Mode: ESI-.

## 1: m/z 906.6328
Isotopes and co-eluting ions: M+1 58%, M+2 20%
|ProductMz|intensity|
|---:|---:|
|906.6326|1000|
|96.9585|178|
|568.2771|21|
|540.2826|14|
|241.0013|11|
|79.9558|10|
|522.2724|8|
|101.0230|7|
Ion C48H92NO12S-, likely [M-H]- of C48H93NO12S; structure open. Likely class: Sphingolipids. Elutes at 352 s. Energy setting: 30.
Fragment ions: 906.6326 precursor; 568.2771 C25H46NO11S-; 540.2826 C24H46NO10S-; 522.2724 C24H44NO9S-; 241.0013 C6H9O8S-; 96.9585 HO4S-

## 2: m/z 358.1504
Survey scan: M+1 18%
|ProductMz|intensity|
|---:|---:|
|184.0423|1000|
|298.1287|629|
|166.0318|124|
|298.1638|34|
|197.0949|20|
Precursor ion composition C17H28NO3S2-; no structure assigned. Elutes at 764 s. Energy setting: 30.
Fragment ions: 298.1287 C15H24NOS2- (loss of C2H4O2); 184.0423 C8H10NO2S-; 166.0318 C8H8NOS-

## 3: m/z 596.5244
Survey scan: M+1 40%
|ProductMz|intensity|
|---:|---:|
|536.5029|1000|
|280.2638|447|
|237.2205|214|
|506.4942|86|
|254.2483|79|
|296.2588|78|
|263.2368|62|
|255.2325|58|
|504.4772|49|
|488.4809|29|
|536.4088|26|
Lipid Cer 34:1;O2 (C34H67NO3, [M+CH3COO]-), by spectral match. Belongs to ceramide. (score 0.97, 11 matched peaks). Elutes at 341 s. Energy setting: 30.
Fragment ions: 536.5029 C34H66NO3- (loss of C2H4O2); 488.4809 C33H62NO-; 296.2588 C18H34NO2-; 280.2638 C18H34NO-; 263.2368 C18H31O-; 255.2325 C16H31O2-; 254.2483 C16H32NO-; 237.2205 C16H29O-

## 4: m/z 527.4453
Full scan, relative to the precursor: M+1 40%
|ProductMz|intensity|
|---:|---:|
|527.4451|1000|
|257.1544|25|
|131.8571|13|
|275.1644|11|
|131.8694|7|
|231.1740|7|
Ion C35H59O3-, likely [M-H]- of C35H60O3; structure open. Elutes at 429 s. Energy setting: 30.
Fragment ions: 527.4451 precursor; 275.1644 C17H23O3-; 257.1544 C17H21O2-; 231.1740 C16H23O-
Candidates for C35H60O3 [M-H]-, with the chance of each: CCCCCCCCCCCCCCCCCCOC(=O)C=Cc1cc(C(C)(C)C)c(O)c(C(C)(C)C)c1: 45%; CCCCCCCCCCCCCCCCCCOC(=O)C=Cc1cc(C(C)(C)C)cc(C(C)(C)C)c1O: 8%; octadecyl 2-(3,5-ditert-butyl-2-hydroxyphenyl)prop-2-enoate, C=C(C(=O)OCCCCCCCCCCCCCCCCCC)c1cc(C(C)(C)C)cc(C(C)(C)C)c1O: 4%; not listed: 43%

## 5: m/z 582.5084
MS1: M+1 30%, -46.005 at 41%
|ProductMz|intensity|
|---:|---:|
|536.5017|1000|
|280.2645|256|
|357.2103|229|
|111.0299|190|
Ion formula C35H68NO5-; adduct and structure open. Likely class: Sphingolipids. Elutes at 342 s. Energy setting: 30.
Fragment ions: 536.5017 C34H66NO3- (loss of CH2O2); 111.0299 C2H7O5-

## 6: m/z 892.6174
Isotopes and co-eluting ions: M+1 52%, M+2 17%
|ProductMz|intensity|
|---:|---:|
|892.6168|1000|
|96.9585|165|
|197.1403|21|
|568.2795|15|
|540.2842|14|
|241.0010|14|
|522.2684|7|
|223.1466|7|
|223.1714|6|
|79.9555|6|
Ion C47H90NO12S-, likely [M-H]- of C47H91NO12S; structure open. Likely class: Sphingolipids. Elutes at 336 s. Energy setting: 30.
Fragment ions: 892.6168 precursor; 540.2842 C24H46NO10S-; 522.2684 C24H44NO9S-; 241.0010 C6H9O8S-; 96.9585 HO4S-

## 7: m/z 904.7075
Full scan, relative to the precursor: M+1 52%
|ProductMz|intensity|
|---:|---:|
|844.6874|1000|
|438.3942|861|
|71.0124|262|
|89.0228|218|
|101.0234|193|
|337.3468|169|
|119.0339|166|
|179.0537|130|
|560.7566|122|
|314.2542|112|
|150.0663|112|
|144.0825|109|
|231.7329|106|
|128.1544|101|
Ion C50H98NO12-, likely [M+CH3COO]- of C48H95NO10; structure open. Elutes at 435 s. Energy setting: 30.
Fragment ions: 844.6874 C48H94NO10- (loss of C2H4O2); 438.3942 C27H52NO3-; 337.3468 C23H45O-; 119.0339 C4H7O4-; 101.0234 C4H5O3-; 71.0124 C3H3O2-

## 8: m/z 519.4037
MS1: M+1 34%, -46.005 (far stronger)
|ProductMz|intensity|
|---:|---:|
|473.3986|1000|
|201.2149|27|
Ion formula C32H55O5-; adduct and structure open. Elutes at 332 s. Energy setting: 30.
Fragment ions: 473.3986 C31H53O3- (loss of CH2O2)

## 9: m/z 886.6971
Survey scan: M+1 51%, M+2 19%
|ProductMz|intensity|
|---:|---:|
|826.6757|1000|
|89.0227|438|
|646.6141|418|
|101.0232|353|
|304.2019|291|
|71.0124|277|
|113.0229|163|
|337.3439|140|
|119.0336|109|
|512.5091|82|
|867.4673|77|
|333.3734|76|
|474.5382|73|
Lipid HexCer 42:1;O3 (C48H93NO9, [M+CH3COO]-); chains and positions are not fixed. Elutes at 453 s. Energy setting: 30.
Fragment ions: 826.6757 C48H92NO9- (loss of C2H4O2); 337.3439 C23H45O-; 304.2019 C19H28O3-•; 119.0336 C4H7O4-; 113.0229 C5H5O3-; 101.0232 C4H5O3-

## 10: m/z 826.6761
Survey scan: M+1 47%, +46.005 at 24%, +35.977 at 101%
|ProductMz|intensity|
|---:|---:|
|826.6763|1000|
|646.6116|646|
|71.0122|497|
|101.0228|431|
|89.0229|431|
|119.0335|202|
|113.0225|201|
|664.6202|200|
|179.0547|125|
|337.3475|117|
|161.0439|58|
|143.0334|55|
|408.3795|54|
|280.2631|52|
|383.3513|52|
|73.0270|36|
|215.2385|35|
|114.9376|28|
Lipid HexCer 42:1;O3 (C48H93NO9, [M-H]-); chains and positions are not fixed. Elutes at 453 s. Energy setting: 30.
Fragment ions: 826.6763 precursor; 664.6202 C42H82NO4-; 646.6116 C42H80NO3-; 383.3513 C24H47O3-; 280.2631 C18H34NO-; 179.0547 C6H11O6-; 161.0439 C6H9O5-; 143.0334 C6H7O4-; 119.0335 C4H7O4-; 101.0228 C4H5O3-; 89.0229 C3H5O3-

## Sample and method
Organism: Homo sapiens
Mass spectrometer: Thermo Q Exactive Plus Orbitrap
Material: jejunum lumen supernatant
Time: time point 15
Method: CSH, negative mode
Sample metadata: factor: Time point 15
Title: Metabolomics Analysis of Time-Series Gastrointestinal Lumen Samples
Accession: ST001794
